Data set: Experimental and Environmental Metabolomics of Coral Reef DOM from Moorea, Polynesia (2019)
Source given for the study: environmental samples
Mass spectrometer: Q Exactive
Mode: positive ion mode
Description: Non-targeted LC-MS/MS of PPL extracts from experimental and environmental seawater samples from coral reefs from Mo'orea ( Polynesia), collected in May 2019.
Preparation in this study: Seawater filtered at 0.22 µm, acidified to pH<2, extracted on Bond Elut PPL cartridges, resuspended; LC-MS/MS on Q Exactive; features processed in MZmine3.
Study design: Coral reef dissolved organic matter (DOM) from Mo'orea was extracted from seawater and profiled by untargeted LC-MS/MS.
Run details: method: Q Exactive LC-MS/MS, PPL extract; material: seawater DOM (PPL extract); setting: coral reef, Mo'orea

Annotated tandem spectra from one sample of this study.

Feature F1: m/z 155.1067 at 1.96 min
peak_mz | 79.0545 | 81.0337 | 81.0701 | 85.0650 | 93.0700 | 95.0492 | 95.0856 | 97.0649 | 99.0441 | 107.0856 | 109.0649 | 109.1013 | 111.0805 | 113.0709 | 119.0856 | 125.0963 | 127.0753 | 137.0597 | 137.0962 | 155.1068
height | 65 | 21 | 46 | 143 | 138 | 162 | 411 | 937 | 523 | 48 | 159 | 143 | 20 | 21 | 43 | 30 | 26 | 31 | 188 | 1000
annotation | C6H7+ (C3H8O2 lost) | - | C6H9+ (C3H6O2 lost) | C5H9O+ (C4H6O lost) | C7H9+ (C2H6O2 lost) | C6H7O+ (C3H8O lost) | C7H11+ (C2H4O2 lost) | C6H9O+ (C3H6O lost) | C5H7O2+ (C4H8 lost) | C8H11+ (CH4O2 lost) | C7H9O+ (C2H6O lost) | C8H13+ (CH2O2 lost) | - | - | C9H11+ (2 H2O lost) | - | - | - | C9H13O+ (H2O lost) | precursor
Best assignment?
Ion formula C9H15O2+; adduct and structure open.

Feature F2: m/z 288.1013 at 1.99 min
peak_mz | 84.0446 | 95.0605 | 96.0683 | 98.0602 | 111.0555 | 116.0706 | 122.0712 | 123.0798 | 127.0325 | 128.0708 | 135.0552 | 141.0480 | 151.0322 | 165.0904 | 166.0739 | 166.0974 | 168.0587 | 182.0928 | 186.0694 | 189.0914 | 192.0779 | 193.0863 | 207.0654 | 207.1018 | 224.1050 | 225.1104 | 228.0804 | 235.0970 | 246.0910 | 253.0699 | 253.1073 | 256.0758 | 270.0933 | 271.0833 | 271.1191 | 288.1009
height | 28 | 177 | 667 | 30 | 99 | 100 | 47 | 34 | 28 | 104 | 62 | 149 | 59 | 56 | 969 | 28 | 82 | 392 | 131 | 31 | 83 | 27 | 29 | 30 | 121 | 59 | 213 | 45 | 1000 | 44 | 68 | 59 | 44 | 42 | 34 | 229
annotation | - | C5H7N2+ | - | - | C5H7N2O+ | C5H10NO2+ | C6H8N3+ | - | - | C6H10NO2+ | C7H7N2O+ | C6H9N2S+ | C7H7N2S+ | C10H13O2+ | C8H10N2O2+• | - | C7H10N3S+ | C8H12N3O2+ | C7H12N3OS+ | - | C9H10N3O2+ (C2H8O2S lost) | - | - | - | - | - | C9H14N3O2S+ (C2H4O2 lost) | - | C9H16N3O3S+ (C2H2O lost) | - | - | C10H14N3O3S+ (CH4O lost) | - | - | - | precursor
What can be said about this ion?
C11H18N3O4S+; most likely C11H17N3O4S as [M+H]+. No structure assigned. Class: Carboxylic acids and derivatives.

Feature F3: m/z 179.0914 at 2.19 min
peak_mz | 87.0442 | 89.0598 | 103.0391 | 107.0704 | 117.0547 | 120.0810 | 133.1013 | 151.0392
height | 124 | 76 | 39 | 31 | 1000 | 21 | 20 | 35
annotation | C4H7O2+ (C3H8O3 lost) | C4H9O2+ (C3H6O3 lost) | - | - | C5H9O3+ (C2H6O2 lost) | - | - | -
What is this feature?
C7H15O5+; most likely C7H14O5 as [M+H]+. No structure assigned.
Possible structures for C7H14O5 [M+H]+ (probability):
  2-(2-hydroxyethoxy)ethyl 2-methoxyacetate, COCC(=O)OCCOCCO, p=17%
  none of these, p=83%

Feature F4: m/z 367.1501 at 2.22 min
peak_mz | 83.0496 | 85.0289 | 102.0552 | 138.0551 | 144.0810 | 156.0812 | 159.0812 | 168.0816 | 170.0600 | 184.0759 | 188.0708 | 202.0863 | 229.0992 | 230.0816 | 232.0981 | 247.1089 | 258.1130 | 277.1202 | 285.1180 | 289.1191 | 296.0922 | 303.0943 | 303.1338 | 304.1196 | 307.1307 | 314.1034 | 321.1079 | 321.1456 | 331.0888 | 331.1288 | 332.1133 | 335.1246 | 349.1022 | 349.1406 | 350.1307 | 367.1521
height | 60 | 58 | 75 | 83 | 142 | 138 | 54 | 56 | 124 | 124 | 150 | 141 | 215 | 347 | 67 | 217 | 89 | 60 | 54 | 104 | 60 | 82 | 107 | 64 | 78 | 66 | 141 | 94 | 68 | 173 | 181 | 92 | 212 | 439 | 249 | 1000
annotation | C5H7O+ | C4H5O2+ | C4H8NO2+ | C7H8NO2+ | C10H10N+ | C11H10N+ | C11H11O+ | C12H10N+ | C11H8NO+ | C12H10NO+ | C11H10NO2+ | C12H12NO2+ | - | C13H12NO3+ | - | C13H15N2O3+ | C15H16NO3+ | - | - | C15H17N2O4+ (C2H6O3 lost) | C17H14NO4+ (H9NO3 lost) | - | C16H19N2O4+ (CH2O2 + H2O lost) | - | - | C17H16NO5+ (2 H2O + NH3 lost) | C15H17N2O6+ (C2H6O lost) | C16H21N2O5+ (CH2O2 lost) | - | C17H19N2O5+ (2 H2O lost) | C17H18NO6+ (H2O + NH3 lost) | C16H19N2O6+ (CH4O lost) | - | C17H21N2O6+ (H2O lost) | - | precursor
Annotation?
C17H23N2O7+; most likely C17H22N2O7 as [M+H]+. No structure assigned.

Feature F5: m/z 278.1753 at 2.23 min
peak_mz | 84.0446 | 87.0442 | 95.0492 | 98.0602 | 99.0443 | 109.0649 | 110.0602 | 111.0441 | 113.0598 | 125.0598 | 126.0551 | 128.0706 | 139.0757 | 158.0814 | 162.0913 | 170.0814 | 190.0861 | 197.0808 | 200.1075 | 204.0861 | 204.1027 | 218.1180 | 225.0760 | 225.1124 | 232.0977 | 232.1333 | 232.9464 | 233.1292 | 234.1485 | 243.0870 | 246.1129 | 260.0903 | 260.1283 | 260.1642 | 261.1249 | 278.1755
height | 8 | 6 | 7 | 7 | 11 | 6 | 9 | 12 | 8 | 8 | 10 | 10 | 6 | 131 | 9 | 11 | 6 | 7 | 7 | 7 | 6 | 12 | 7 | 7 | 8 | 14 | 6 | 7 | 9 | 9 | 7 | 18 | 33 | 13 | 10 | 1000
annotation | C4H6NO+ | C4H7O2+ | C6H7O+ | C5H8NO+ | C5H7O2+ | C7H9O+ | C6H8NO+ | C6H7O2+ | C6H9O2+ | C7H9O2+ | C6H8NO2+ | C6H10NO2+ | C8H11O2+ | C7H12NO3+ | C10H12NO+ | C8H12NO3+ | C11H12NO2+ (C5H12O lost) | - | C13H14NO+ (C3H10O2 lost) | - | C12H14NO2+ (C4H10O lost) | C13H16NO2+ (C3H8O lost) | - | - | - | C14H18NO2+ (C2H6O lost) | - | - | C14H20NO2+ (C2H4O lost) | - | - | - | - | C16H22NO2+ (H2O lost) | - | precursor
Which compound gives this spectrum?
Tentative composition C16H24NO3+.
